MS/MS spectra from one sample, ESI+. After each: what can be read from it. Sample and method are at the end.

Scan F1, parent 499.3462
133.0855:100[C6H13O3+] 115.0749:91[C6H11O2+] 75.0437:65[C3H7O2+] 173.1168:56[C9H17O3+] 59.0494:53[C3H7O+] 117.0905:49[C6H13O2+] 57.0338:32[C3H5O+] 113.0593:31[C6H9O2+] 191.1272:24[C9H19O4+] 73.0280:24[C3H5O2+] 99.0800:22[C6H11O+] 97.0644:15[C6H9O+] 91.0386:14[C3H7O3+] 103.0750:10[C5H11O2+]
Which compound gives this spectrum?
The ion is C24H51O10+. Confidence 0.97. RT 6.0 min.

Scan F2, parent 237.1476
237.1468:100[C14H21O3+ (precursor)] 219.1368:19[C14H19O2+ loss of H2O] 209.0960:7 209.0593:6 191.1424:5[C13H19O+ loss of CH2O2] 205.0492:5 219.1008:5 177.1272:4[C12H17O+ loss of C2H4O2] 159.1153:4[C12H15+ loss of C2H6O3] 173.1325:4[C13H17+ loss of CH2O2 + H2O] 177.0905:4[C11H13O2+ loss of C3H8O] 219.1750:3 209.1318:3 181.1013:3
Identity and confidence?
The ion is C14H21O3+. Confidence 0.99. RT 6.1 min.
Chance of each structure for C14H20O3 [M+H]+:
1-butyl-3-oxatricyclo[5.2.2.02,6]undecane-4,8-dione, CCCCC12CCC(C(=O)C1)C1CC(=O)OC12 (13%)
foedanolide, CCCCC1C(=O)C(C)=C(C)C12CCC(=O)O2 (7%)
other (80%)

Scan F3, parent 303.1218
147.0436:100[C9H7O2+] 151.0749:50[C9H11O2+] 179.0698:49[C10H11O3+] 303.1205:18[C17H19O5+ (precursor)] 151.0386:9[C8H7O3+] 177.0542:4[C10H9O3+]
Annotation?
The ion is C17H19O5+. Confidence 1.00. RT 6.2 min.

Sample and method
Source given for the study: environmental samples
Instrument: LTQ Orbitrap Elite
Run details: material: sea spray aerosol on filter
Study: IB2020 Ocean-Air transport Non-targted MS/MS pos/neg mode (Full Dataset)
